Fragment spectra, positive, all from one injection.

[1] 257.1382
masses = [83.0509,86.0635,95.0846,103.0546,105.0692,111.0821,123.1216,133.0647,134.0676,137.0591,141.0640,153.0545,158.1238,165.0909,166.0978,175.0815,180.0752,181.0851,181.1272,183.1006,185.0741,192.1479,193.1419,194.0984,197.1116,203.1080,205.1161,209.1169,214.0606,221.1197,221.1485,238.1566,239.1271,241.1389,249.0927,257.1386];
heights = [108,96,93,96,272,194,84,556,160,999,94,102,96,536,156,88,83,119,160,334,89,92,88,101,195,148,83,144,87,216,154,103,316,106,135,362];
annotation = ["","","C7H11+ (loss of C6H10O5)","C8H7+ (loss of C5H14O5)","C8H9+ (loss of C5H12O5)","","","C9H9O+ (loss of C4H12O4)","","C8H9O2+ (loss of C5H12O3)","","C8H9O3+ (loss of C5H12O2)","","C10H13O2+ (loss of C3H8O3)","C10H14O2+•","","","C10H13O3+ (loss of C3H8O2)","","C10H15O3+ (loss of C3H6O2)","","","","","","C13H15O2+ (loss of 3 H2O)","","C12H17O3+ (loss of CH4O2)","","","","","C13H19O4+ (loss of H2O)","","","precursor"]
Call: The ion is C13H21O5+. Confidence 0.94. RT = 3.0 min.
Possible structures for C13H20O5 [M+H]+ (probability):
- 2-[4-(3-Hydroxypropyl)-2-methoxyphenoxy]-1,3-propanediol, COc1cc(CCCO)ccc1OC(CO)CO (0.19)
- something else (0.81)

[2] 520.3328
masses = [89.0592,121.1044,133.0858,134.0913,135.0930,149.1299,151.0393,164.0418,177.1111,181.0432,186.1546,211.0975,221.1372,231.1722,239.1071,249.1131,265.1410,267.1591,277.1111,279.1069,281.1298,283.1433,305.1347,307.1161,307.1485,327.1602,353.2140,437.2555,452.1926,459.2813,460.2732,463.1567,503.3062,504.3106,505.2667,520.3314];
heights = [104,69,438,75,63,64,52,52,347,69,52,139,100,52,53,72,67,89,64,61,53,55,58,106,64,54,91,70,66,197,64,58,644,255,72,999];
annotation = ["C4H9O2+ (piece *CCOCCO)","","C6H13O3+ (piece *CCOCCOCCO)","","","","C8H7O3+","","C8H17O4+ (piece *CCOCCOCCOCCO)","","","C11H15O4+","C10H21O5+ (piece *CCOCCOCCOCCOCCO)","","C16H15O2+","C14H17O4+","","C15H23O4+","","C11H19O8+","","","","","","","","","","C20H43O11+ (piece *OCCOCCOCCOCCOCCOCCOCCOCCOCCOCCO)","C19H42NO11+ (loss of C3H8O)","","C22H47O12+ (loss of NH3)","","","precursor"]
Call: Best structure, with high confidence: undecaethylene glycol, OCCOCCOCCOCCOCCOCCOCCOCCOCCOCCOCCO (C22H46O12, [M+NH4]+). Confidence 0.93. RT = 3.2 min.
Possible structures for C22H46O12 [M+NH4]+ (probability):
- undecaethylene glycol, OCCOCCOCCOCCOCCOCCOCCOCCOCCOCCOCCO (0.93)
- something else (0.07)

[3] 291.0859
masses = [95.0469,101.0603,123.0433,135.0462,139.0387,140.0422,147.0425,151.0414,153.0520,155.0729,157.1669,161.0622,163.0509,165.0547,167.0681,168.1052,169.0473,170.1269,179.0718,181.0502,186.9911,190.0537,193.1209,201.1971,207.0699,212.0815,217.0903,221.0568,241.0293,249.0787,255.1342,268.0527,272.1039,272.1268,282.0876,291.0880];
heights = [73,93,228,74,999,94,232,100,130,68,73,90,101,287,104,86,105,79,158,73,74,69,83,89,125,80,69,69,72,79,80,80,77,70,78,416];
annotation = ["","C5H9O2+ (loss of C10H6O4)","C7H7O2+ (loss of C8H8O4)","","C7H7O3+ (loss of C8H8O3)","","","","","","","","","C9H9O3+ (loss of C6H6O3)","","","","","","C9H9O4+ (loss of C6H6O2)","","","","","","","","","","","","","","","","precursor"]
Call: The ion is C15H15O6+. Confidence 1.00. RT = 2.7 min.
Possible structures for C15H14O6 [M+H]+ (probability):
- epicatechin, Oc1cc(O)c2c(c1)OC(c1ccc(O)c(O)c1)C(O)C2 (0.24)
- 3`,4,4`,5,7-Pentahydroxyflavan, Oc1cc(O)c2c(c1)OC(c1ccc(O)c(O)c1)CC2O (0.06)
- O=C1C=CC(C2Oc3cc(O)cc(O)c3CC2O)CC1=O (0.04)
- something else (0.66)

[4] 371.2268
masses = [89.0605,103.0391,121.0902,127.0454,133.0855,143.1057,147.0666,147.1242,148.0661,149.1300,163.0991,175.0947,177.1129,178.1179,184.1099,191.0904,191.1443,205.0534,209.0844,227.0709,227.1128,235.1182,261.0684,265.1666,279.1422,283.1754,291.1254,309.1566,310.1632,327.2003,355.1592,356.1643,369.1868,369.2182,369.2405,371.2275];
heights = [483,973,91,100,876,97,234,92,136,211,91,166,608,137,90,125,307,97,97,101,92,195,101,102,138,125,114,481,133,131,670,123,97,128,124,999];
annotation = ["C4H9O2+","C4H7O3+","","","C6H13O3+","C8H15O2+","","","","","","","C8H17O4+ (loss of C8H18O5)","","","C8H15O5+ (loss of C8H20O4)","C13H19O+ (loss of C3H16O8)","","","","C8H19O7+ (loss of C8H16O2)","","","","","C12H27O7+ (loss of C4H8O2)","","","","C14H31O8+ (loss of C2H4O)","","","","","","precursor"]
Call: The ion is C16H35O9+. Confidence 0.92. RT = 3.0 min

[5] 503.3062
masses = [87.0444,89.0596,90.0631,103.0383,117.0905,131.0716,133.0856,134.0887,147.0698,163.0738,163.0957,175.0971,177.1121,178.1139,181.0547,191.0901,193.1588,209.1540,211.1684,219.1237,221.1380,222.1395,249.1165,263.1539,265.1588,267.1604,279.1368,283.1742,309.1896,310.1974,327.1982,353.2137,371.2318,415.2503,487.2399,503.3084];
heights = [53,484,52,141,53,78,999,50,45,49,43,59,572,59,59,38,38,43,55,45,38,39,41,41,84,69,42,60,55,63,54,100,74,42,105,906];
annotation = ["C4H7O2+","C4H9O2+","","","C6H13O2+","","C6H13O3+","","","","","C8H15O4+","C8H17O4+","","","","","","","","C10H21O5+","","","","","","","C12H27O7+","","","","","","","","precursor"]
Call: Tentative: undecaethylene glycol (C22H46O12, [M+H]+), OCCOCCOCCOCCOCCOCCOCCOCCOCCOCCOCCO, or a close isomer. May be an in-source fragment of scan 2. RT = 3.3 min

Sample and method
Source: Homo sapiens
MS platform: maXis
Material: house floor surface swab
Data set: Amazon urbanization skin and environmental samples
